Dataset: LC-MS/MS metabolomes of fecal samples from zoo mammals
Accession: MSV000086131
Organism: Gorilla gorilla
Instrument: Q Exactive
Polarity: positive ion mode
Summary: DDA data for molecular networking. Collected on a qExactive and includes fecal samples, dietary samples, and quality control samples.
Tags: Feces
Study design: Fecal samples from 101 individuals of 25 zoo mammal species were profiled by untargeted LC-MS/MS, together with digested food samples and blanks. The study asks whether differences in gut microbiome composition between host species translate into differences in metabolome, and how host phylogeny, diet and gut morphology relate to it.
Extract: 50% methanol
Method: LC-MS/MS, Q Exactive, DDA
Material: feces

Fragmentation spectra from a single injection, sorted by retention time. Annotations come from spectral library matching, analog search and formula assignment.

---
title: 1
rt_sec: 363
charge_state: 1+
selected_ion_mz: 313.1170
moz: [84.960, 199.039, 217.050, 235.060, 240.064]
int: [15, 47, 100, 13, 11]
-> No confident match or formula.

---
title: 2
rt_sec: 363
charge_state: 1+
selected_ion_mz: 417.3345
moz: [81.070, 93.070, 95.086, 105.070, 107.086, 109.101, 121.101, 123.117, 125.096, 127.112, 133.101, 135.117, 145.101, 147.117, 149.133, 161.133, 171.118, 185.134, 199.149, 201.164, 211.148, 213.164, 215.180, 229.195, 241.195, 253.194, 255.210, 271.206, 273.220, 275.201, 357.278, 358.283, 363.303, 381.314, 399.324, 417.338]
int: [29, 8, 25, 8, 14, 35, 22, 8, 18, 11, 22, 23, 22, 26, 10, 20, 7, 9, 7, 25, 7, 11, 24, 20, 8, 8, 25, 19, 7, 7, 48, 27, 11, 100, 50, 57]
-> Composition C27H45O3+; not identified further.
Structure candidates for C27H44O3 [M+H]+, most likely first: 0.19 Secalciferol, C=C1CCC(O)CC1=CC=C1CCCC2(C)C1CCC2C(C)CCC(O)C(C)(C)O; 0.06 epoxy-7alpha-hydroxycholesterol, CC(CCC1OC1(C)C)C1CCC2C3C(O)C=C4CC(O)CCC4(C)C3CCC12C; 0.03 Calcitriol, C=C1C(=CC=C2CCCC3(C)C2CCC3C(C)CCCC(C)(C)O)CC(O)CC1O; 0.72 something else
Fragment ions: 417.338 C27H45O3+ precursor; 381.314 C27H41O+ (loss of 2 H2O); 363.303 C27H39+ (loss of 3 H2O); 357.278 C24H37O2+ (loss of C3H8O); 275.201 C18H27O2+; 273.220 C19H29O+; 271.206 C19H27O+; 255.210 C19H27+; 241.195 C18H25+; 229.195 C17H25+; 215.180 C16H23+; 213.164 C16H21+; 211.148 C16H19+; 201.164 C15H21+; 199.149 C15H19+; 171.118 C13H15+; 161.133 C12H17+; 149.133 C11H17+; 147.117 C11H15+; 145.101 C11H13+; 135.117 C10H15+; 133.101 C10H13+; 127.112 C8H15O+; 125.096 C8H13O+; 123.117 C9H15+; 121.101 C9H13+; 109.101 C8H13+; 107.086 C8H11+; 105.070 C8H9+; 95.086 C7H11+; 93.070 C7H9+; 81.070 C6H9+

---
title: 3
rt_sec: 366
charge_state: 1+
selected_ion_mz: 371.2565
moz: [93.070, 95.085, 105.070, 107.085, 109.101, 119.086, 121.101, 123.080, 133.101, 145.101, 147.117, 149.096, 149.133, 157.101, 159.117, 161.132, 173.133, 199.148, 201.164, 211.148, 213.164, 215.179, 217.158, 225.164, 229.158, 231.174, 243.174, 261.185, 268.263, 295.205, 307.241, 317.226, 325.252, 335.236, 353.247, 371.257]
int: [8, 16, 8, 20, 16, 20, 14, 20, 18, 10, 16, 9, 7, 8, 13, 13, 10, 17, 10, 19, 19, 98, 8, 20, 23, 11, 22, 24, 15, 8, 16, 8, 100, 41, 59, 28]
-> Composition C24H35O3+; not identified further.
Fragment ions: 371.257 C24H35O3+ precursor; 353.247 C24H33O2+ (loss of H2O); 335.236 C24H31O+ (loss of 2 H2O); 325.252 C23H33O+ (loss of CH2O2); 317.226 C24H29+ (loss of 3 H2O); 307.241 C23H31+ (loss of CH2O2 + H2O); 295.205 C21H27O+ (loss of C3H8O2); 261.185 C17H25O2+; 243.174 C17H23O+; 231.174 C16H23O+; 229.158 C16H21O+; 225.164 C17H21+; 217.158 C15H21O+; 215.179 C16H23+; 213.164 C16H21+; 211.148 C16H19+; 201.164 C15H21+; 199.148 C15H19+; 173.133 C13H17+; 161.132 C12H17+; 159.117 C12H15+; 157.101 C12H13+; 149.133 C11H17+; 149.096 C10H13O+; 147.117 C11H15+; 145.101 C11H13+; 133.101 C10H13+; 123.080 C8H11O+; 121.101 C9H13+; 119.086 C9H11+; 109.101 C8H13+; 107.085 C8H11+; 105.070 C8H9+; 95.085 C7H11+; 93.070 C7H9+

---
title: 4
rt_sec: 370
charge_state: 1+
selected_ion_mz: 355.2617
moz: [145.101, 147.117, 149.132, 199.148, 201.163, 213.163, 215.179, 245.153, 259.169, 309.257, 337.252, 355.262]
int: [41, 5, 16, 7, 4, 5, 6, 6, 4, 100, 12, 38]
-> Composition C24H35O2+; not identified further. Possibly formed in the source.
Fragment ions: 355.262 C24H35O2+ precursor; 337.252 C24H33O+ (loss of H2O); 309.257 C23H33+ (loss of CH2O2); 259.169 C17H23O2+ (loss of C7H12); 245.153 C16H21O2+; 215.179 C16H23+; 213.163 C16H21+; 201.163 C15H21+; 199.148 C15H19+; 149.132 C11H17+; 147.117 C11H15+; 145.101 C11H13+

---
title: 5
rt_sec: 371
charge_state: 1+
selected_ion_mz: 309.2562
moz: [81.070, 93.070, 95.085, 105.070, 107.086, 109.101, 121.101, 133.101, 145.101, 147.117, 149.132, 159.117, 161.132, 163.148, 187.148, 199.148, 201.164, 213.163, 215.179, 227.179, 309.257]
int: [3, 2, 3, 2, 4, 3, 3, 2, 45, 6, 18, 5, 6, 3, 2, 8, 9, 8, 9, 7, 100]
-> Composition C23H33+; not identified further. Possibly formed in the source.
Fragment ions: 309.257 C23H33+ precursor; 227.179 C17H23+ (loss of C6H10); 215.179 C16H23+ (loss of C7H10); 213.163 C16H21+ (loss of C7H12); 201.164 C15H21+; 199.148 C15H19+; 187.148 C14H19+; 163.148 C12H19+; 161.132 C12H17+; 159.117 C12H15+; 149.132 C11H17+; 147.117 C11H15+; 145.101 C11H13+; 133.101 C10H13+; 121.101 C9H13+; 109.101 C8H13+; 107.086 C8H11+; 105.070 C8H9+; 95.085 C7H11+; 93.070 C7H9+; 81.070 C6H9+

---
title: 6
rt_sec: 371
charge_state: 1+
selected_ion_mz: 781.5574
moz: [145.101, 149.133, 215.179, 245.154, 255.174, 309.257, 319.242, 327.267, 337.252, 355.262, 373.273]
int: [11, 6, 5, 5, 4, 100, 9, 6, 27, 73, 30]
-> Composition C48H77O8+; not identified further.
Fragment ions: 373.273 C24H37O3+; 355.262 C24H35O2+; 337.252 C24H33O+; 327.267 C23H35O+; 319.242 C24H31+; 309.257 C23H33+; 255.174 C18H23O+; 245.154 C16H21O2+; 215.179 C16H23+; 149.133 C11H17+; 145.101 C11H13+

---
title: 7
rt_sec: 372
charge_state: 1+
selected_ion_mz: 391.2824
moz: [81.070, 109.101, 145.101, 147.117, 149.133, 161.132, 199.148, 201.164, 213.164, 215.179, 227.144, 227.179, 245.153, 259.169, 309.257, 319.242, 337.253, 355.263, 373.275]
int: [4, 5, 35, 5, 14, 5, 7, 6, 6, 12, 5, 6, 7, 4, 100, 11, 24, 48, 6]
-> 12-Ketolithocholic acid, C24H38O4, [M+H]+, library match (level 2). SMILES CC(CCC(=O)O)C1CCC2C3CCC4CC(O)CCC4(C)C3CC(=O)C12C.
Fragment ions: 373.275 C24H37O3+ (loss of H2O); 355.263 C24H35O2+ (loss of 2 H2O); 337.253 C24H33O+ (loss of 3 H2O); 319.242 C24H31+ (loss of H8O4); 309.257 C23H33+ (loss of CH6O4); 259.169 C17H23O2+; 245.153 C16H21O2+; 227.179 C17H23+; 215.179 C16H23+; 213.164 C16H21+; 201.164 C15H21+; 199.148 C15H19+; 161.132 C12H17+; 149.133 C11H17+; 147.117 C11H15+; 145.101 C11H13+; 109.101 C8H13+; 81.070 C6H9+

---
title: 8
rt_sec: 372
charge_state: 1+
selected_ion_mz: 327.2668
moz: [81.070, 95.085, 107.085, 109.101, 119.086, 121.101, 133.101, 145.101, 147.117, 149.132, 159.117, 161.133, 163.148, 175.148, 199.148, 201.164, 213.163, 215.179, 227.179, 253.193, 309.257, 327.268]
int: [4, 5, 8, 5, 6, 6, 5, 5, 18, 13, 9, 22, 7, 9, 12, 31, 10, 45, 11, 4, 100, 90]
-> Composition C23H35O+; not identified further. Likely class: Steroids and steroid derivatives. Possibly formed in the source.
Fragment ions: 327.268 C23H35O+ precursor; 309.257 C23H33+ (loss of H2O); 227.179 C17H23+; 215.179 C16H23+; 213.163 C16H21+; 201.164 C15H21+; 199.148 C15H19+; 175.148 C13H19+; 163.148 C12H19+; 161.133 C12H17+; 159.117 C12H15+; 149.132 C11H17+; 147.117 C11H15+; 145.101 C11H13+; 133.101 C10H13+; 121.101 C9H13+; 119.086 C9H11+; 109.101 C8H13+; 107.085 C8H11+; 95.085 C7H11+; 81.070 C6H9+

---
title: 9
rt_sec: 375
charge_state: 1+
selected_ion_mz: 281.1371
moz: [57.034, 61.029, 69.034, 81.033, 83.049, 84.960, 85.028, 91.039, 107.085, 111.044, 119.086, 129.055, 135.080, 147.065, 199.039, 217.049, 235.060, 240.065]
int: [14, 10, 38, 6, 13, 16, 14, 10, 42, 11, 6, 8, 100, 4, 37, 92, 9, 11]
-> Composition C15H21O5+; not identified further.
Fragment ions: 147.065 C6H11O4+; 135.080 C9H11O+; 129.055 C6H9O3+; 119.086 C9H11+; 111.044 C6H7O2+; 107.085 C8H11+; 91.039 C3H7O3+; 85.028 C4H5O2+; 83.049 C5H7O+; 81.033 C5H5O+; 69.034 C4H5O+; 61.029 C2H5O2+; 57.034 C3H5O+

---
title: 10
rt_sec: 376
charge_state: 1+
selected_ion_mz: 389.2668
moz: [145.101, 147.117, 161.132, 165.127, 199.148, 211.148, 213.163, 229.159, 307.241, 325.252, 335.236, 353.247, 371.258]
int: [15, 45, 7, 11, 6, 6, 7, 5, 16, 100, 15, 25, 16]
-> Composition C24H37O4+; not identified further.
Fragment ions: 371.258 C24H35O3+ (loss of H2O); 353.247 C24H33O2+ (loss of 2 H2O); 335.236 C24H31O+ (loss of 3 H2O); 325.252 C23H33O+ (loss of CH2O2 + H2O); 307.241 C23H31+ (loss of CH6O4); 229.159 C16H21O+; 213.163 C16H21+; 211.148 C16H19+; 199.148 C15H19+; 165.127 C11H17O+; 161.132 C12H17+; 147.117 C11H15+; 145.101 C11H13+

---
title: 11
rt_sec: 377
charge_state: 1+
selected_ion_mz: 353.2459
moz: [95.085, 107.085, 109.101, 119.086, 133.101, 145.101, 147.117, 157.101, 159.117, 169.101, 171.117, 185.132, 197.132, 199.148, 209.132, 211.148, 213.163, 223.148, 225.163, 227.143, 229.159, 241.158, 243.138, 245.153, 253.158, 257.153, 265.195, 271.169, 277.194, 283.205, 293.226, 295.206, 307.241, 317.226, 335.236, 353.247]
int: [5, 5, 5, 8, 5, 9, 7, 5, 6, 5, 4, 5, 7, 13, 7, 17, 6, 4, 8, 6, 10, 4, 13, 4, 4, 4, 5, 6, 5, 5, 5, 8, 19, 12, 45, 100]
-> Composition C24H33O2+; not identified further. Possibly formed in the source. Co-elutes with 10, which gives this ion as a fragment: possibly formed in the source.
Fragment ions: 353.247 C24H33O2+ precursor; 335.236 C24H31O+ (loss of H2O); 317.226 C24H29+ (loss of 2 H2O); 307.241 C23H31+ (loss of CH2O2); 295.206 C21H27O+ (loss of C3H6O); 293.226 C22H29+ (loss of C2H4O2); 283.205 C20H27O+ (loss of C4H6O); 277.194 C21H25+ (loss of C3H8O2); 271.169 C18H23O2+ (loss of C6H10); 265.195 C20H25+ (loss of C4H8O2); 257.153 C17H21O2+ (loss of C7H12); 253.158 C18H21O+; 245.153 C16H21O2+; 243.138 C16H19O2+; 241.158 C17H21O+; 229.159 C16H21O+; 227.143 C16H19O+; 225.163 C17H21+; 223.148 C17H19+; 213.163 C16H21+; 211.148 C16H19+; 209.132 C16H17+; 199.148 C15H19+; 197.132 C15H17+; 185.132 C14H17+; 171.117 C13H15+; 169.101 C13H13+; 159.117 C12H15+; 157.101 C12H13+; 147.117 C11H15+; 145.101 C11H13+; 133.101 C10H13+; 119.086 C9H11+; 109.101 C8H13+; 107.085 C8H11+; 95.085 C7H11+

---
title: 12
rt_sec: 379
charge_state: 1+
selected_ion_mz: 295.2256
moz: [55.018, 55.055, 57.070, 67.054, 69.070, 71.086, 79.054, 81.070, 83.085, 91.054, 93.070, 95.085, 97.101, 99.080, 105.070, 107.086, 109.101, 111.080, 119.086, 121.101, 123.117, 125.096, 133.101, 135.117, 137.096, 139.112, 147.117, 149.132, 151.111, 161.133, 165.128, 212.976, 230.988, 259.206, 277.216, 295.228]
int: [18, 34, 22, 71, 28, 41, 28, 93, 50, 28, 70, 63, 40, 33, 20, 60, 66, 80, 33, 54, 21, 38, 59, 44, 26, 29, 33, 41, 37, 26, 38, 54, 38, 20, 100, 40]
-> Composition C18H31O3+; not identified further.
Fragment ions: 295.228 C18H31O3+ precursor; 277.216 C18H29O2+ (loss of H2O); 259.206 C18H27O+ (loss of 2 H2O); 165.128 C11H17O+; 161.133 C12H17+; 151.111 C10H15O+; 149.132 C11H17+; 147.117 C11H15+; 139.112 C9H15O+; 137.096 C9H13O+; 135.117 C10H15+; 133.101 C10H13+; 125.096 C8H13O+; 123.117 C9H15+; 121.101 C9H13+; 119.086 C9H11+; 111.080 C7H11O+; 109.101 C8H13+; 107.086 C8H11+; 105.070 C8H9+; 99.080 C6H11O+; 97.101 C7H13+; 95.085 C7H11+; 93.070 C7H9+; 91.054 C7H7+; 83.085 C6H11+; 81.070 C6H9+; 79.054 C6H7+; 71.086 C5H11+; 69.070 C5H9+; 67.054 C5H7+; 57.070 C4H9+; 55.055 C4H7+; 55.018 C3H3O+

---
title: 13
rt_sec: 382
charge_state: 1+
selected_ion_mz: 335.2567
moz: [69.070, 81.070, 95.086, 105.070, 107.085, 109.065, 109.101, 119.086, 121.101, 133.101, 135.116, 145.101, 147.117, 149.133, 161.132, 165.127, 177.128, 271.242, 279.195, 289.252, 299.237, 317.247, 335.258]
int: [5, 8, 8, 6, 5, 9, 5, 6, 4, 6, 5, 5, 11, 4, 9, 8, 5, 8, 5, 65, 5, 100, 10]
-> Composition C21H35O3+; not identified further.
Fragment ions: 335.258 C21H35O3+ precursor; 317.247 C21H33O2+ (loss of H2O); 299.237 C21H31O+ (loss of 2 H2O); 289.252 C20H33O+ (loss of CH2O2); 279.195 C17H27O3+ (loss of C4H8); 271.242 C20H31+ (loss of CH2O2 + H2O); 177.128 C12H17O+; 165.127 C11H17O+; 161.132 C12H17+; 149.133 C11H17+; 147.117 C11H15+; 145.101 C11H13+; 135.116 C10H15+; 133.101 C10H13+; 121.101 C9H13+; 119.086 C9H11+; 109.101 C8H13+; 109.065 C7H9O+; 107.085 C8H11+; 105.070 C8H9+; 95.086 C7H11+; 81.070 C6H9+; 69.070 C5H9+

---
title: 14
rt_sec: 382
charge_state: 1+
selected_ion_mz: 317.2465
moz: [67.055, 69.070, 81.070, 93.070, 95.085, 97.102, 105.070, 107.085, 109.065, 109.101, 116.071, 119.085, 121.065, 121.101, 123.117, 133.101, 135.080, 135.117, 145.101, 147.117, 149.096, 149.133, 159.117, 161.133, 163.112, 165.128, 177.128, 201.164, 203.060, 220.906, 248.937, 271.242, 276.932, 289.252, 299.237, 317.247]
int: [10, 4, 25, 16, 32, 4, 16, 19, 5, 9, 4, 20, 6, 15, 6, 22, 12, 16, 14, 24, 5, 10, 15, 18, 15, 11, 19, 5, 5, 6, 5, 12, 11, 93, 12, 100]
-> Composition C21H33O2+; not identified further. Possibly an in-source product of 13.
Fragment ions: 317.247 C21H33O2+ precursor; 299.237 C21H31O+ (loss of H2O); 289.252 C20H33O+ (loss of CO); 271.242 C20H31+ (loss of CH2O2); 201.164 C15H21+; 177.128 C12H17O+; 165.128 C11H17O+; 163.112 C11H15O+; 161.133 C12H17+; 159.117 C12H15+; 149.133 C11H17+; 149.096 C10H13O+; 147.117 C11H15+; 145.101 C11H13+; 135.117 C10H15+; 135.080 C9H11O+; 133.101 C10H13+; 123.117 C9H15+; 121.101 C9H13+; 121.065 C8H9O+; 119.085 C9H11+; 109.101 C8H13+; 109.065 C7H9O+; 107.085 C8H11+; 105.070 C8H9+; 97.102 C7H13+; 95.085 C7H11+; 93.070 C7H9+; 81.070 C6H9+; 69.070 C5H9+; 67.055 C5H7+

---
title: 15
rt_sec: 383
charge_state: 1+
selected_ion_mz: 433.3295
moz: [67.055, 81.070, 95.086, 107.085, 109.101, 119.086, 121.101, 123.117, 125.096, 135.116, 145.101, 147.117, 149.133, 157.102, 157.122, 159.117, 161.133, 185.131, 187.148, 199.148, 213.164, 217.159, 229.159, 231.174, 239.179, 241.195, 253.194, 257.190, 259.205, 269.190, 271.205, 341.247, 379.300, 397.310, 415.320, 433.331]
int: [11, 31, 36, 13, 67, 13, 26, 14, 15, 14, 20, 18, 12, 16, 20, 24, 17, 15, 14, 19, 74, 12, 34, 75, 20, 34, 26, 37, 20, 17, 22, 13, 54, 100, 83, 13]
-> Composition C27H45O4+; not identified further.
Structure candidates, most likely first: 0.19 Calcitetrol, C=C1C(=CC=C2CCCC3(C)C2CCC3C(C)CCC(O)C(C)(C)O)CC(O)CC1O as [M+H]+; 0.11 CC(CO)C(O)CCC(C)C1CC(O)C2C1(C)CCC1C3(C)CCC(O)CC3C(O)CC12O as [M+H-2H2O]+; 0.70 something else
Fragment ions: 433.331 C27H45O4+ precursor; 415.320 C27H43O3+ (loss of H2O); 397.310 C27H41O2+ (loss of 2 H2O); 379.300 C27H39O+ (loss of 3 H2O); 271.205 C19H27O+; 259.205 C18H27O+; 257.190 C18H25O+; 241.195 C18H25+; 231.174 C16H23O+; 229.159 C16H21O+; 217.159 C15H21O+; 213.164 C16H21+; 199.148 C15H19+; 187.148 C14H19+; 185.131 C14H17+; 161.133 C12H17+; 159.117 C12H15+; 157.122 C9H17O2+; 157.102 C12H13+; 149.133 C11H17+; 147.117 C11H15+; 145.101 C11H13+; 135.116 C10H15+; 125.096 C8H13O+; 123.117 C9H15+; 121.101 C9H13+; 119.086 C9H11+; 109.101 C8H13+; 107.085 C8H11+; 95.086 C7H11+; 81.070 C6H9+; 67.055 C5H7+

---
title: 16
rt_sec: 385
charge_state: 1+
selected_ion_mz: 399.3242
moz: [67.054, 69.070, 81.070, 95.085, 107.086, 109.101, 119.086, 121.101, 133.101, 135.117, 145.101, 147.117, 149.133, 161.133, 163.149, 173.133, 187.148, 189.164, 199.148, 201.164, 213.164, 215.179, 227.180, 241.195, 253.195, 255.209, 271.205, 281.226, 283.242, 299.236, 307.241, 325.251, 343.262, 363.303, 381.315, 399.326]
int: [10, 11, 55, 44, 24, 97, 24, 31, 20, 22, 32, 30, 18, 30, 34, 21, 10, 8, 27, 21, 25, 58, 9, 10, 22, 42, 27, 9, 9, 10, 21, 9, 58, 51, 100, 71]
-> Composition C27H43O2+; not identified further.
Fragment ions: 399.326 C27H43O2+ precursor; 381.315 C27H41O+ (loss of H2O); 363.303 C27H39+ (loss of 2 H2O); 343.262 C23H35O2+ (loss of C4H8); 283.242 C21H31+; 281.226 C21H29+; 271.205 C19H27O+; 253.195 C19H25+; 241.195 C18H25+; 227.180 C17H23+; 215.179 C16H23+; 213.164 C16H21+; 201.164 C15H21+; 199.148 C15H19+; 189.164 C14H21+; 187.148 C14H19+; 173.133 C13H17+; 163.149 C12H19+; 161.133 C12H17+; 149.133 C11H17+; 147.117 C11H15+; 145.101 C11H13+; 135.117 C10H15+; 133.101 C10H13+; 121.101 C9H13+; 119.086 C9H11+; 109.101 C8H13+; 107.086 C8H11+; 95.085 C7H11+; 81.070 C6H9+; 69.070 C5H9+; 67.054 C5H7+

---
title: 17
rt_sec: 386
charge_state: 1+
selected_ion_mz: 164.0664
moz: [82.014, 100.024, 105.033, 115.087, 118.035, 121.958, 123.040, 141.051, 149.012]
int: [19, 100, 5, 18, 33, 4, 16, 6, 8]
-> No confident match or formula.

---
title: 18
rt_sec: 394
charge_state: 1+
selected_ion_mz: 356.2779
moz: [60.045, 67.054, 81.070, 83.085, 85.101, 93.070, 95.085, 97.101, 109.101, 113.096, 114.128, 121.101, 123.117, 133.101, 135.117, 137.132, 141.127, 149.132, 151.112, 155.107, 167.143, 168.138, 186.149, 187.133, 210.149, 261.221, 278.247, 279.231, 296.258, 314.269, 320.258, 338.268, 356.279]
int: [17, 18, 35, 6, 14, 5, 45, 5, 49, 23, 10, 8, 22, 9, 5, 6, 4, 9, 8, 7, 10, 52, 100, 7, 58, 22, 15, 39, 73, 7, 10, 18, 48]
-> Composition C20H38NO4+; not identified further.
Fragment ions: 356.279 C20H38NO4+ precursor; 338.268 C20H36NO3+ (loss of H2O); 320.258 C20H34NO2+ (loss of 2 H2O); 314.269 C18H36NO3+ (loss of C2H2O); 296.258 C18H34NO2+ (loss of C2H4O2); 279.231 C18H31O2+ (loss of C2H7NO2); 278.247 C18H32NO+ (loss of C2H6O3); 261.221 C18H29O+ (loss of C2H9NO3); 210.149 C12H20NO2+; 187.133 C10H19O3+; 186.149 C10H20NO2+; 168.138 C10H18NO+; 167.143 C11H19O+; 155.107 C9H15O2+; 151.112 C10H15O+; 149.132 C11H17+; 141.127 C9H17O+; 137.132 C10H17+; 135.117 C10H15+; 133.101 C10H13+; 123.117 C9H15+; 121.101 C9H13+; 114.128 C7H16N+; 113.096 C7H13O+; 109.101 C8H13+; 97.101 C7H13+; 95.085 C7H11+; 93.070 C7H9+; 85.101 C6H13+; 83.085 C6H11+; 81.070 C6H9+; 67.054 C5H7+; 60.045 C2H6NO+
